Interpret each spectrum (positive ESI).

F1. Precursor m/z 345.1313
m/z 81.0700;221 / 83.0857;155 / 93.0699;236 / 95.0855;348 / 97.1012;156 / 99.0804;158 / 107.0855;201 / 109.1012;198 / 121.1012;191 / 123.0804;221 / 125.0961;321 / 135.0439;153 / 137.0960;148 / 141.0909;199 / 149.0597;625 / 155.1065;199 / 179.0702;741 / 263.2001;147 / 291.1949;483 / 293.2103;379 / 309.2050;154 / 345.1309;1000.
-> Ion formula C17H22NaO6+; adduct and structure open. This ion alone may not settle the call. RT = 3.2 min.
Peak assignments: 81.0700 C6H9+; 83.0857 C6H11+; 93.0699 C7H9+; 95.0855 C7H11+; 97.1012 C7H13+; 99.0804 C6H11O+; 107.0855 C8H11+; 109.1012 C8H13+; 121.1012 C9H13+; 123.0804 C8H11O+; 125.0961 C8H13O+; 135.0439 C8H7O2+; 137.0960 C9H13O+; 141.0909 C8H13O2+; 149.0597 C9H9O2+ loss of C8H13NaO4; 155.1065 C9H15O2+ loss of C8H7NaO4; 179.0702 C10H11O3+ loss of C7H11NaO3; 345.1309 precursor

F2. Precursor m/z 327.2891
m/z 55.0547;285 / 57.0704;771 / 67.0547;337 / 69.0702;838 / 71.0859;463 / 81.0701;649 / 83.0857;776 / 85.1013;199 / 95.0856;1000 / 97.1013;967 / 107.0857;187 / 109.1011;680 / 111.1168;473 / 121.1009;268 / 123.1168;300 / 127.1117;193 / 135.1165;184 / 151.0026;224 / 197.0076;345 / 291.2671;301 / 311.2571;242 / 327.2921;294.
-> Ion formula C20H39O3+; adduct and structure open. RT = 5.0 min.
Peak assignments: 55.0547 C4H7+; 57.0704 C4H9+; 67.0547 C5H7+; 69.0702 C5H9+; 71.0859 C5H11+; 81.0701 C6H9+; 83.0857 C6H11+; 85.1013 C6H13+; 95.0856 C7H11+; 97.1013 C7H13+; 107.0857 C8H11+; 109.1011 C8H13+; 111.1168 C8H15+; 121.1009 C9H13+; 123.1168 C9H15+; 127.1117 C8H15O+; 135.1165 C10H15+ loss of C10H24O3; 291.2671 C20H35O+ loss of 2 H2O; 311.2571 C19H35O3+ loss of CH4; 327.2921 precursor

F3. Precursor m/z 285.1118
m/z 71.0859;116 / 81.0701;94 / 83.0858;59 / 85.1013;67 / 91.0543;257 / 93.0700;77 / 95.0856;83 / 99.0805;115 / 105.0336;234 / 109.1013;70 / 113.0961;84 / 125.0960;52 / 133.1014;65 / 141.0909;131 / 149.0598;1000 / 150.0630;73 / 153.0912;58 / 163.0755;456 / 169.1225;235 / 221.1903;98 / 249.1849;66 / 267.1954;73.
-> Ion C17H17O4+, likely [M+H]+ of C17H16O4; structure open. Class: Benzene and substituted derivatives. RT = 3.6 min.
Structure candidates for C17H16O4 [M+H]+, most likely first: 2-(2-phenylacetyl)oxyethyl benzoate, O=C(Cc1ccccc1)OCCOC(=O)c1ccccc1 0.51; none of these 0.49
Peak assignments: 71.0859 C5H11+; 81.0701 C6H9+; 83.0858 C6H11+; 91.0543 C7H7+ loss of C10H10O4; 93.0700 C7H9+ loss of C10H8O4; 95.0856 C7H11+ loss of C10H6O4; 99.0805 C6H11O+ loss of C11H6O3; 105.0336 C7H5O+ loss of C10H12O3; 133.1014 C10H13+ loss of C7H4O4; 149.0598 C9H9O2+ loss of C8H8O2; 153.0912 C9H13O2+ loss of C8H4O2; 163.0755 C10H11O2+ loss of C7H6O2

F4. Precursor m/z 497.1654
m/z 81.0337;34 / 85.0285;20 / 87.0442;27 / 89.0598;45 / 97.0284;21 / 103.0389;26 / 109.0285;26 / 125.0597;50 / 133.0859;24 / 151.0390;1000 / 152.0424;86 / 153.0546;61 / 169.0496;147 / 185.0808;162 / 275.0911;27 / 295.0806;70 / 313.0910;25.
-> Ion formula C23H29O12+; adduct and structure open. Class: Tannins. RT = 2.4 min.
Peak assignments: 89.0598 C4H9O2+; 125.0597 C7H9O2+; 151.0390 C8H7O3+; 153.0546 C8H9O3+; 169.0496 C8H9O4+; 185.0808 C9H13O4+; 295.0806 C14H15O7+

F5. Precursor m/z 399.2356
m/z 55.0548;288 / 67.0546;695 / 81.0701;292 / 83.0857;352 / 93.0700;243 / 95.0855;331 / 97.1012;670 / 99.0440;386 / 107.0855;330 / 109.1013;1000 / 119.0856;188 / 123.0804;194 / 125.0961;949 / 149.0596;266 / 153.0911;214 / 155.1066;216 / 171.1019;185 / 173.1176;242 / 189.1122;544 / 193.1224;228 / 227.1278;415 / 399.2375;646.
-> Ion formula C21H35O7+; adduct and structure open. RT = 3.3 min.
Peak assignments: 55.0548 C4H7+; 67.0546 C5H7+; 81.0701 C6H9+; 83.0857 C6H11+; 93.0700 C7H9+; 95.0855 C7H11+; 97.1012 C7H13+; 99.0440 C5H7O2+; 107.0855 C8H11+; 109.1013 C8H13+; 119.0856 C9H11+; 123.0804 C8H11O+; 125.0961 C8H13O+; 149.0596 C9H9O2+; 153.0911 C9H13O2+; 155.1066 C9H15O2+; 171.1019 C9H15O3+; 173.1176 C9H17O3+; 189.1122 C9H17O4+; 193.1224 C12H17O2+; 227.1278 C12H19O4+ loss of C9H16O3; 399.2375 precursor

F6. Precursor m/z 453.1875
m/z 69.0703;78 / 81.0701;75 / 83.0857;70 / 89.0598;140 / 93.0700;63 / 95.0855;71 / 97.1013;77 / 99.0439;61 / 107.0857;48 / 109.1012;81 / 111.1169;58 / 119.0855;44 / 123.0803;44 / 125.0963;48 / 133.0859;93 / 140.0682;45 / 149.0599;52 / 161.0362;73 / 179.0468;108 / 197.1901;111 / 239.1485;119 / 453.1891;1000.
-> Ion C24H30NaO7+, likely [M+Na]+ of C24H30O7; structure open. This ion alone may not settle the call. RT = 3.7 min.
Peak assignments: 69.0703 C5H9+; 81.0701 C6H9+; 83.0857 C6H11+; 93.0700 C7H9+; 95.0855 C7H11+; 97.1013 C7H13+; 99.0439 C5H7O2+; 107.0857 C8H11+; 109.1012 C8H13+; 111.1169 C8H15+; 119.0855 C9H11+; 123.0803 C8H11O+; 125.0963 C8H13O+; 149.0599 C9H9O2+; 179.0468 C11H8NaO+; 197.1901 C13H25O+; 239.1485 C10H23O6+; 453.1891 precursor

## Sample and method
Organism or sample type: Homo sapiens
Mass spectrometer: Q Exactive
Material: arm skin swab
Method: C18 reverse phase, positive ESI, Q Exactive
Extract: ethanol-water (9:1)
Time: day 4
